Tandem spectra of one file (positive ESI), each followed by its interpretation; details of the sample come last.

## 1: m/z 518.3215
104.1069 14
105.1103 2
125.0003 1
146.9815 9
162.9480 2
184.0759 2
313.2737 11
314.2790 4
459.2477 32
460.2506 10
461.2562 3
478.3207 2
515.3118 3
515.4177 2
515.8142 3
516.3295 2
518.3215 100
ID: [M+Na]+ of LPC 16:0, C24H50NO7P. Confidence 0.95. RT 6.9 min.
Peak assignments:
518.3215: C24H50NNaO7P+ (precursor)
459.2477: C21H41NaO7P+
313.2737: C19H37O3+
184.0759: C12H10NO+
146.9815: C2H5NaO4P+
104.1069: C5H14NO+

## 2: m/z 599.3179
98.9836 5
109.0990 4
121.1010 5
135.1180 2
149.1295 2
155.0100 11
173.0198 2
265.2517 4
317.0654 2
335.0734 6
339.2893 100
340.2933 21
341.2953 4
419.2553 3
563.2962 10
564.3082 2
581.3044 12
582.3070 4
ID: Likely formula C27H51O12P ([M+H]+, ion C27H52O12P+). Likely class: Glycerophospholipids. Confidence 0.96. RT 6.7 min.
Peak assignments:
581.3044: C27H50O11P+
563.2962: C27H48O10P+
339.2893: C21H39O3+
335.0734: C9H20O11P+
155.0100: C3H8O5P+
121.1010: C9H13+
98.9836: H4O4P+

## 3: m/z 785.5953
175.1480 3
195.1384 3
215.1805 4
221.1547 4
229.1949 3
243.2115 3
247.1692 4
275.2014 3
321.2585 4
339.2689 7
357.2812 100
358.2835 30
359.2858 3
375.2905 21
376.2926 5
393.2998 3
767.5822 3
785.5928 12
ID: The ion is C48H81O8+. Likely class: Steroids and steroid derivatives. Confidence 1.00. RT 6.0 min.
Peak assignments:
785.5928: C48H81O8+ (precursor)
375.2905: C24H39O3+
357.2812: C24H37O2+
339.2689: C24H35O+
215.1805: C16H23+

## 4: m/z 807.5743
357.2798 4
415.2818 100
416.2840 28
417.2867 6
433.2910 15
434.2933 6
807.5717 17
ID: The ion is C48H80NaO8+. Confidence 1.00. RT 6.0 min.
Peak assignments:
807.5717: C48H80NaO8+ (precursor)
357.2798: C24H37O2+

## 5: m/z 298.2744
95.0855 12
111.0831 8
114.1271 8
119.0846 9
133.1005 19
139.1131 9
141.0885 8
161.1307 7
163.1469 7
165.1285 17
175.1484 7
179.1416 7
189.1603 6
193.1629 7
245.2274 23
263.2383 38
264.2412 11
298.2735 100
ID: The ion is C18H36NO2+. Confidence 0.92. RT 5.1 min.
Peak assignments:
298.2735: C18H36NO2+ (precursor)
263.2383: C18H31O+
245.2274: C18H29+
163.1469: C12H19+
133.1005: C10H13+
119.0846: C9H11+
114.1271: C7H16N+
95.0855: C7H11+

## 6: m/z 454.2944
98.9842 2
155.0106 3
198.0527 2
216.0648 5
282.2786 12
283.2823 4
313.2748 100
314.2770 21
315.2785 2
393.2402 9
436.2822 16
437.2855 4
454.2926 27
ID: lysophosphatidylethanolamine; LPE 16:0; C21H44NO7P; [M+H]+. RT 6.8 min.
Peak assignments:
454.2926: C21H45NO7P+ (precursor)
436.2822: C21H43NO6P+
393.2402: C19H38O6P+
313.2748: C19H37O3+
282.2786: C18H36NO+

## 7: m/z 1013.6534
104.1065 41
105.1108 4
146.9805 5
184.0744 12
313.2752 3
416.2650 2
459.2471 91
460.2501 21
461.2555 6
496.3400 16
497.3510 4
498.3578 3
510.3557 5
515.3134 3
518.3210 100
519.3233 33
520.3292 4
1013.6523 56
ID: The ion is C48H100N2NaO14P2+. Likely class: Glycerophospholipids. Confidence 0.99. RT 6.9 min.
Peak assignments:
1013.6523: C48H100N2NaO14P2+ (precursor)
104.1065: C5H14NO+

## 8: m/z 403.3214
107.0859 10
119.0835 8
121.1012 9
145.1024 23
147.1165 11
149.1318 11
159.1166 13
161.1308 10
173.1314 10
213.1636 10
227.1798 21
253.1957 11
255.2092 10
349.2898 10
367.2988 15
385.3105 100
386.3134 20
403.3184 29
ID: The ion is C26H43O3+. Likely class: Steroids and steroid derivatives. Confidence 1.00. RT 5.1 min.
Peak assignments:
403.3184: C26H43O3+ (precursor)
385.3105: C26H41O2+
367.2988: C26H39O+
349.2898: C26H37+
255.2092: C19H27+
227.1798: C17H23+
213.1636: C16H21+
173.1314: C13H17+
159.1166: C12H15+
149.1318: C11H17+
147.1165: C11H15+
121.1012: C9H13+
107.0859: C8H11+

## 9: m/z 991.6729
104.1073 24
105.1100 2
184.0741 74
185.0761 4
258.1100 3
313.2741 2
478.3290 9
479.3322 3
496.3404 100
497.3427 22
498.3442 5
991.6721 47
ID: The ion is C48H101N2O14P2+. Likely class: Glycerophospholipids. Confidence 0.98. RT 6.9 min.
Peak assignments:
991.6721: C48H101N2O14P2+ (precursor)
184.0741: C5H15NO4P+
104.1073: C5H14NO+

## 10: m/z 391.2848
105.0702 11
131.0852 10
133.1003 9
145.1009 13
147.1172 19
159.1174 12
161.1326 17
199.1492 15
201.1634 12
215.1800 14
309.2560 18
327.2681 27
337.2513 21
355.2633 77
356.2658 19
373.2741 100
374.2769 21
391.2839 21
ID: Tentative: 12-Ketolithocholic acid (C24H38O4, [M+H]+), CC(CCC(=O)O)C1CCC2C3CCC4CC(O)CCC4(C)C3CC(=O)C12C, or a close isomer. Class: Lipids and lipid-like molecules / Steroids and steroid derivatives. RT 5.4 min.
Peak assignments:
391.2839: C24H39O4+ (precursor)
373.2741: C24H37O3+
355.2633: C24H35O2+
337.2513: C24H33O+
327.2681: C23H35O+
309.2560: C23H33+
215.1800: C16H23+
201.1634: C15H21+
199.1492: C15H19+
161.1326: C12H17+
159.1174: C12H15+
147.1172: C11H15+
145.1009: C11H13+
133.1003: C10H13+
131.0852: C10H11+
105.0702: C8H9+

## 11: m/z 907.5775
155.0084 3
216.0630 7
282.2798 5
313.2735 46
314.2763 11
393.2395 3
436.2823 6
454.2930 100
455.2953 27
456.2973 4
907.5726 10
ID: The ion is C42H89N2O14P2+. Likely class: Glycerophospholipids. Confidence 1.00. RT 6.8 min.
Peak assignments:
907.5726: C42H89N2O14P2+ (precursor)
313.2735: C19H37O3+
282.2798: C18H36NO+
216.0630: C5H15NO6P+

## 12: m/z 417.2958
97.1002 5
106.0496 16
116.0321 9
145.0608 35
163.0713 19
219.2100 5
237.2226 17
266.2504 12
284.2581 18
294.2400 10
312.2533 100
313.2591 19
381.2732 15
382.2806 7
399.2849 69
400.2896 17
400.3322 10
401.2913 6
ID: Likely formula C21H40N2O6 ([M+H]+, ion C21H41N2O6+). Confidence 0.98. RT 6.5 min.
Possible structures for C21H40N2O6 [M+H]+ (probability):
0.20 CCCCCCCCCCCCCC(O)CC(=O)NCC(=O)NC(CO)C(=O)O (in silico)
0.04 CC(C)CCCCCCCCCCC(O)CC(=O)NCC(=O)NC(CO)C(=O)O (in silico)
0.76 something else
Peak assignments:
399.2849: C21H39N2O5+
381.2732: C21H37N2O4+
312.2533: C18H34NO3+
284.2581: C17H34NO2+
237.2226: C16H29O+
219.2100: C16H27+
163.0713: C5H11N2O4+
145.0608: C5H9N2O3+
106.0496: C3H8NO3+
97.1002: C7H13+

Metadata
Source: Homo sapiens
Mass spectrometer: maXis
Study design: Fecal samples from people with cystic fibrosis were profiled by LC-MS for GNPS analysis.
Material: feces
Clinical group: cystic fibrosis
Dataset: CF Fecal study
Tags: cystic fibrosis, fecal
